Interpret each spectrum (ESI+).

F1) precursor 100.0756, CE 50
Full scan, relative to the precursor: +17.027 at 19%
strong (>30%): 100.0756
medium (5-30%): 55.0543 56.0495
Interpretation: Ion formula C5H10NO+; adduct and structure open. tR 8.6 min.
Peak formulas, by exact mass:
- 100.0756 C5H10NO+ precursor
- 56.0495 C3H6N+ (C2H4O lost)
- 55.0543 C4H7+ (CH3NO lost)

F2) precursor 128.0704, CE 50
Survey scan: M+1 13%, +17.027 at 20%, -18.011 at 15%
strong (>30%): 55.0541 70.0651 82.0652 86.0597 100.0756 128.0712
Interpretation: Likely formula C6H9NO2 ([M+H]+, ion C6H10NO2+). tR 8.6 min.
Peak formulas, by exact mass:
- 128.0712 C6H10NO2+ precursor
- 100.0756 C5H10NO+ (CO lost)
- 86.0597 C4H8NO+ (C2H2O lost)
- 82.0652 C5H8N+ (CH2O2 lost)
- 70.0651 C4H8N+ (C2H2O2 lost)
- 55.0541 C4H7+ (C2H3NO2 lost)

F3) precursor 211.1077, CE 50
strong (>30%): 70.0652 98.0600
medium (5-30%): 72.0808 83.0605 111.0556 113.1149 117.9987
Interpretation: Ion formula C10H15N2O3+; adduct and structure open. tR 8.6 min.
Peak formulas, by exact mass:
- 111.0556 C5H7N2O+
- 98.0600 C5H8NO+
- 83.0605 C4H7N2+
- 72.0808 C4H10N+
- 70.0652 C4H8N+

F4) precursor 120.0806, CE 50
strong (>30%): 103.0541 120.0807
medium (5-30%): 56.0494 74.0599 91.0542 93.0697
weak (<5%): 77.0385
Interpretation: Ion formula C8H10N+; adduct and structure open. May be an in-source fragment. tR 8.6 min.
Peak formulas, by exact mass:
- 120.0807 C8H10N+ precursor
- 103.0541 C8H7+ (NH3 lost)
- 93.0697 C7H9+ (HCN lost)
- 91.0542 C7H7+ (CH3N lost)
- 77.0385 C6H5+ (C2H5N lost)
- 56.0494 C3H6N+ (C5H4 lost)

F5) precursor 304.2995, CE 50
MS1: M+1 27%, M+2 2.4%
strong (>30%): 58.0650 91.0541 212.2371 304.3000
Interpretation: Benzododecinium, CCCCCCCCCCCC[N+](C)(C)Cc1ccccc1 or a close isomer (C21H38N, [M]+). Class: Benzene and substituted derivatives. tR 8.6 min.
Chance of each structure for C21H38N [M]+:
- Benzododecinium, CCCCCCCCCCCC[N+](C)(C)Cc1ccccc1 97%
- something else 3%
Peak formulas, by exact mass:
- 304.3000 C21H38N+ precursor
- 212.2371 C14H30N+ (C7H8 lost)
- 91.0541 C7H7+
- 58.0650 C3H8N+

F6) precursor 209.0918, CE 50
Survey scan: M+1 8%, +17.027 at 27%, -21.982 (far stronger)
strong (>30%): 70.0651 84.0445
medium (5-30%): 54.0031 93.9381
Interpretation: Ion formula C10H13N2O3+; adduct and structure open. Class: Carboxylic acids and derivatives. tR 8.6 min.
Peak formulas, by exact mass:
- 84.0445 C4H6NO+
- 70.0651 C4H8N+

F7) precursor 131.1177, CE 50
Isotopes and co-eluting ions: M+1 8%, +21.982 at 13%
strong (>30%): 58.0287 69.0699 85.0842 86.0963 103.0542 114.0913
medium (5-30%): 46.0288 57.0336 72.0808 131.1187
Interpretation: Likely formula C6H14N2O ([M+H]+, ion C6H15N2O+). Class: Carboxylic acids and derivatives. tR 8.6 min.
Chance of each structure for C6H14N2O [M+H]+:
- N-(5-aminopentyl)formamide, NCCCCCNC=O 45%
- something else 55%
Peak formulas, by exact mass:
- 131.1187 C6H15N2O+ precursor
- 114.0913 C6H12NO+ (NH3 lost)
- 86.0963 C5H12N+ (CH3NO lost)
- 72.0808 C4H10N+ (C2H5NO lost)
- 69.0699 C5H9+ (CH6N2O lost)
- 58.0287 C2H4NO+ (C4H11N lost)
- 57.0336 C3H5O+ (C3H10N2 lost)
- 46.0288 CH4NO+ (C5H11N lost)

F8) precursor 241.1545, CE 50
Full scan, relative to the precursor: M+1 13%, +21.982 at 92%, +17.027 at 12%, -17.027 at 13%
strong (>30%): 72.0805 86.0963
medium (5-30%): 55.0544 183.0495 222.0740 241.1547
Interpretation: Ion formula C12H21N2O3+; adduct and structure open. tR 8.6 min.
Peak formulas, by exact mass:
- 241.1547 C12H21N2O3+ precursor
- 86.0963 C5H12N+
- 72.0805 C4H10N+
- 55.0544 C4H7+

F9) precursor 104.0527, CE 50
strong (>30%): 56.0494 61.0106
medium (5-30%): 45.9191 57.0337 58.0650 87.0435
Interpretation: Ion formula C4H10NS+; adduct and structure open. May be an in-source fragment. tR 8.6 min.
Peak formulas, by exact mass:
- 61.0106 C2H5S+ (C2H5N lost)
- 58.0650 C3H8N+ (CH2S lost)
- 56.0494 C3H6N+ (CH4S lost)

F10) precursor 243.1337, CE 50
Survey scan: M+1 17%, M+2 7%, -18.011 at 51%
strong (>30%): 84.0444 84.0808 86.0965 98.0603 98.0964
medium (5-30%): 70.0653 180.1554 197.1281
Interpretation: Ion formula C11H19N2O4+; adduct and structure open. tR 8.7 min.
Peak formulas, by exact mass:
- 197.1281 C10H17N2O2+ (CH2O2 lost)
- 98.0964 C6H12N+
- 98.0603 C5H8NO+
- 86.0965 C5H12N+
- 84.0808 C5H10N+
- 84.0444 C4H6NO+
- 70.0653 C4H8N+

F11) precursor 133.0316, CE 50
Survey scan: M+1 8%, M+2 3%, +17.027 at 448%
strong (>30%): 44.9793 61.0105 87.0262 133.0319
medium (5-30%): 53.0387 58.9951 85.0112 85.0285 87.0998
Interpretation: Ion formula C5H9O2S+; adduct and structure open. tR 8.7 min.
Peak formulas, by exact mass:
- 133.0319 C5H9O2S+ precursor
- 87.0262 C4H7S+ (CH2O2 lost)
- 85.0285 C4H5O2+ (CH4S lost)
- 85.0112 C4H5S+ (CH4O2 lost)
- 61.0105 C2H5S+ (C3H4O2 lost)
- 58.9951 C2H3S+ (C3H6O2 lost)
- 53.0387 C4H5+ (CH4O2S lost)
- 44.9793 CHS+ (C4H8O2 lost)

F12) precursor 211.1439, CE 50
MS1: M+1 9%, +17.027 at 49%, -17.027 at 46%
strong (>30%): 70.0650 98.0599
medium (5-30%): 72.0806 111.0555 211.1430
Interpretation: Ion formula C11H19N2O2+; adduct and structure open. Class: Carboxylic acids and derivatives. tR 8.7 min.
Peak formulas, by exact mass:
- 211.1430 C11H19N2O2+ precursor
- 111.0555 C5H7N2O+
- 98.0599 C5H8NO+
- 72.0806 C4H10N+
- 70.0650 C4H8N+

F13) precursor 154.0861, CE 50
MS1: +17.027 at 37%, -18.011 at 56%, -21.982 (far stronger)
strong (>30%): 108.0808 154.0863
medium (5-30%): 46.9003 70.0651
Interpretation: Ion formula C8H12NO2+; adduct and structure open. tR 8.7 min.
Peak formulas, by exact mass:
- 154.0863 C8H12NO2+ precursor
- 108.0808 C7H10N+ (CH2O2 lost)
- 70.0651 C4H8N+ (C4H4O2 lost)

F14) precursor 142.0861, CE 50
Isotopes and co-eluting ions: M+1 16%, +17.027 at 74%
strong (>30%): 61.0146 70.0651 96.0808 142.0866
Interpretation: Ion formula C7H12NO2+; adduct and structure open. tR 8.7 min.
Peak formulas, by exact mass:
- 142.0866 C7H12NO2+ precursor
- 96.0808 C6H10N+ (CH2O2 lost)
- 70.0651 C4H8N+ (C3H4O2 lost)

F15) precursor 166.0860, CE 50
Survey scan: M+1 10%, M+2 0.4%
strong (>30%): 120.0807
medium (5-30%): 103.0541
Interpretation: Phenylalanine, C9H11NO2, [M+H]+, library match (level 2). SMILES C(N)(Cc1ccccc1)C(=O)O. Belongs to Carboxylic acids and derivatives. tR 8.7 min.
Peak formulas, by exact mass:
- 120.0807 C8H10N+ (CH2O2 lost)
- 103.0541 C8H7+ (CH5NO2 lost)

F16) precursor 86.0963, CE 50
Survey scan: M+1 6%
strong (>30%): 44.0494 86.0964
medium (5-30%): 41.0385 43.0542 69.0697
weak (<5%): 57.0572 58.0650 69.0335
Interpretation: Ion formula C5H12N+; adduct and structure open. May be an in-source fragment. tR 8.7 min.
Peak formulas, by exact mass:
- 86.0964 C5H12N+ precursor
- 69.0697 C5H9+ (NH3 lost)
- 58.0650 C3H8N+ (C2H4 lost)
- 44.0494 C2H6N+ (C3H6 lost)
- 43.0542 C3H7+ (C2H5N lost)
- 41.0385 C3H5+ (C2H7N lost)

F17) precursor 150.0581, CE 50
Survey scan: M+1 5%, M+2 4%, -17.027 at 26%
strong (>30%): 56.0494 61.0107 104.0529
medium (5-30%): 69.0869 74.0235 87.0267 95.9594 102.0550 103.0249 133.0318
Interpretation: Level 2: Methionine | C5H11NO2S | [M+H]+ | CSCCC(N)C(=O)O. Belongs to Organic acids and derivatives / Carboxylic acids and derivatives. tR 8.7 min.
Peak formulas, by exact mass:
- 133.0318 C5H9O2S+ (NH3 lost)
- 104.0529 C4H10NS+ (CH2O2 lost)
- 102.0550 C4H8NO2+ (CH4S lost)
- 87.0267 C4H7S+ (CH5NO2 lost)
- 74.0235 C2H4NO2+ (C3H8S lost)
- 61.0107 C2H5S+ (C3H7NO2 lost)
- 56.0494 C3H6N+ (C2H6O2S lost)

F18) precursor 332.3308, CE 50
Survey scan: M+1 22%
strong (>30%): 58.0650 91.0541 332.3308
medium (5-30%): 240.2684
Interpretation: Ion formula C23H42N+; adduct and structure open. Class: Benzene and substituted derivatives. tR 8.7 min.
Peak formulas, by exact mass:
- 332.3308 C23H42N+ precursor
- 240.2684 C16H34N+ (C7H8 lost)
- 91.0541 C7H7+
- 58.0650 C3H8N+

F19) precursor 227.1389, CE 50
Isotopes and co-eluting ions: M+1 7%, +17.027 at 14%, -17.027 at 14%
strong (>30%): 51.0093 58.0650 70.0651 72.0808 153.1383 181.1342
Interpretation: Likely formula C11H18N2O3 ([M+H]+, ion C11H19N2O3+). Class: Carboxylic acids and derivatives. tR 8.7 min.
Chance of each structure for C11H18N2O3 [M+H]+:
- cyclo(L-Leu-L-4-Hyp), CC(C)CC1NC(=O)C2CC(O)CN2C1=O 12%
- CC(C)CC1NC(=O)C2C(O)CCN2C1=O 10%
- CCC(C)C1NC(=O)C2C(O)CCN2C1=O 7%
- CCC(C)C1NC(=O)C2CCC(O)N2C1=O 4%
- Staphyloamide A, CCC(C)C1NC(=O)C2(O)CCCN2C1=O 4%
- something else 63%
Peak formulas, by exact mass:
- 181.1342 C10H17N2O+ (CH2O2 lost)
- 153.1383 C9H17N2+ (C2H2O3 lost)
- 72.0808 C4H10N+
- 70.0651 C4H8N+
- 58.0650 C3H8N+

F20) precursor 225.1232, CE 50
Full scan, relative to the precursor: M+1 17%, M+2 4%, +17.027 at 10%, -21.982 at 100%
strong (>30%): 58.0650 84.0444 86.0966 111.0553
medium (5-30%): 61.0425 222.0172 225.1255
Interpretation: Ion formula C11H17N2O3+; adduct and structure open. tR 8.7 min.
Peak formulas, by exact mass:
- 225.1255 C11H17N2O3+ precursor
- 111.0553 C5H7N2O+
- 86.0966 C5H12N+
- 84.0444 C4H6NO+
- 58.0650 C3H8N+

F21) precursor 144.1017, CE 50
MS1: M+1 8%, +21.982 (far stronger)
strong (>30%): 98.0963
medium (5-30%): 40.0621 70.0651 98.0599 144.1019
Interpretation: Ion formula C7H14NO2+; adduct and structure open. Class: Carboxylic acids and derivatives. tR 8.7 min.
Peak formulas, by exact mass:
- 144.1019 C7H14NO2+ precursor
- 98.0963 C6H12N+ (CH2O2 lost)
- 98.0599 C5H8NO+ (C2H6O lost)
- 70.0651 C4H8N+ (C3H6O2 lost)

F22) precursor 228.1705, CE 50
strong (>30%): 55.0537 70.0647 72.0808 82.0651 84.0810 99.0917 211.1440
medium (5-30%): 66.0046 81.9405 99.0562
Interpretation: Ion formula C11H22N3O2+; adduct and structure open. tR 8.7 min.
Peak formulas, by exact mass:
- 211.1440 C11H19N2O2+ (NH3 lost)
- 99.0917 C5H11N2+
- 99.0562 C4H7N2O+
- 84.0810 C5H10N+
- 82.0651 C5H8N+
- 72.0808 C4H10N+
- 70.0647 C4H8N+
- 55.0537 C4H7+

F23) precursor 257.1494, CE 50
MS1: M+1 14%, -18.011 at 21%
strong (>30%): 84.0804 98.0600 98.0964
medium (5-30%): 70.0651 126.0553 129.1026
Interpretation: Likely formula C12H20N2O4 ([M+H]+, ion C12H21N2O4+). Class: Carboxylic acids and derivatives. tR 8.7 min.
Chance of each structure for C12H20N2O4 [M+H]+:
- CCC(C)C(NC(=O)CN1CCCC1=O)C(=O)O 10%
- CC(C)CC(NC(=O)C1CCCN1C=O)C(=O)O (in silico) 6%
- CCC(C)C(NC(=O)C1CCCN1C=O)C(=O)O (in silico) 5%
- CC(C)CC(NC(=O)CN1CCCC1=O)C(=O)O 3%
- something else 76%
Peak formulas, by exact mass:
- 129.1026 C6H13N2O+
- 126.0553 C6H8NO2+
- 98.0964 C6H12N+
- 98.0600 C5H8NO+
- 84.0804 C5H10N+
- 70.0651 C4H8N+

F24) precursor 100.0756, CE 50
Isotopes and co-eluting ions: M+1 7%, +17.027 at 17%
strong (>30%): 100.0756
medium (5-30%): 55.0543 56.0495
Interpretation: Ion formula C5H10NO+; adduct and structure open. tR 8.7 min.
Peak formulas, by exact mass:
- 100.0756 C5H10NO+ precursor
- 56.0495 C3H6N+ (C2H4O lost)
- 55.0543 C4H7+ (CH3NO lost)

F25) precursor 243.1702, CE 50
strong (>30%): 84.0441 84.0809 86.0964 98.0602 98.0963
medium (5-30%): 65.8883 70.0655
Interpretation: Ion formula C12H23N2O3+; adduct and structure open. tR 8.7 min.
Peak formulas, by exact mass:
- 98.0963 C6H12N+
- 98.0602 C5H8NO+
- 86.0964 C5H12N+
- 84.0809 C5H10N+
- 84.0441 C4H6NO+
- 70.0655 C4H8N+

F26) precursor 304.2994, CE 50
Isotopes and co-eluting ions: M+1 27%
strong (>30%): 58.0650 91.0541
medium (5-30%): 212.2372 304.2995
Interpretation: Ion formula C21H38N+; adduct and structure open. Class: Benzene and substituted derivatives. tR 8.7 min.
Peak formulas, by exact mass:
- 304.2995 C21H38N+ precursor
- 212.2372 C14H30N+ (C7H8 lost)
- 91.0541 C7H7+
- 58.0650 C3H8N+

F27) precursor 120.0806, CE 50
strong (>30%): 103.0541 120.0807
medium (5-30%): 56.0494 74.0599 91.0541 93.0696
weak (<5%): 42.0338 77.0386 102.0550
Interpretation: Ion formula C8H10N+; adduct and structure open. May be an in-source fragment. tR 8.7 min.
Peak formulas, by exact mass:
- 120.0807 C8H10N+ precursor
- 103.0541 C8H7+ (NH3 lost)
- 93.0696 C7H9+ (HCN lost)
- 91.0541 C7H7+ (CH3N lost)
- 77.0386 C6H5+ (C2H5N lost)
- 56.0494 C3H6N+ (C5H4 lost)
- 42.0338 C2H4N+ (C6H6 lost)

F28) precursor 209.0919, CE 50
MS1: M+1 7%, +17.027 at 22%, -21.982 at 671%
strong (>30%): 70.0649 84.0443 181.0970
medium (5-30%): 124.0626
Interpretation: Ion formula C10H13N2O3+; adduct and structure open. Class: Carboxylic acids and derivatives. tR 8.7 min.
Chance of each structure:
- 1,7-diazatricyclo[7.3.0.03,7]dodecane-2,6,8-trione, O=C1C2CCC(=O)N2C(=O)C2CCCN12 as [M+H]+ 21%
- Cyclo(Pro-Glu), O=C(O)CCC1NC(=O)C2CCCN2C1=O as [M+H-H2O]+ 10%
- PyroGlu-Pro, O=C1CCC(C(=O)N2CCCC2C(=O)O)N1 as [M+H-H2O]+ 6%
- something else 63%
Peak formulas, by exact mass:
- 181.0970 C9H13N2O2+ (CO lost)
- 124.0626 C6H8N2O+•
- 84.0443 C4H6NO+
- 70.0649 C4H8N+

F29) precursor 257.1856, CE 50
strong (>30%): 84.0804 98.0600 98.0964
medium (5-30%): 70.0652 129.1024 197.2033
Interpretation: Ion formula C13H25N2O3+; adduct and structure open. tR 8.7 min.
Peak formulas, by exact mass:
- 129.1024 C6H13N2O+
- 98.0964 C6H12N+
- 98.0600 C5H8NO+
- 84.0804 C5H10N+
- 70.0652 C4H8N+

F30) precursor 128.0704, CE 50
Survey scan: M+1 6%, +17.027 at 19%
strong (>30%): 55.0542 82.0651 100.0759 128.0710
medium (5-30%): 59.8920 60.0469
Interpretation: Ion formula C6H10NO2+; adduct and structure open. tR 8.7 min.
Peak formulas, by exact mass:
- 128.0710 C6H10NO2+ precursor
- 100.0759 C5H10NO+ (CO lost)
- 82.0651 C5H8N+ (CH2O2 lost)
- 55.0542 C4H7+ (C2H3NO2 lost)

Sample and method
Source: Escherichia coli
MS platform: Thermo Orbitrap Exploris 240
Material: culture supernatant
Strain: clinical isolate
Time: 4 h
Dose: 4x MIC
Data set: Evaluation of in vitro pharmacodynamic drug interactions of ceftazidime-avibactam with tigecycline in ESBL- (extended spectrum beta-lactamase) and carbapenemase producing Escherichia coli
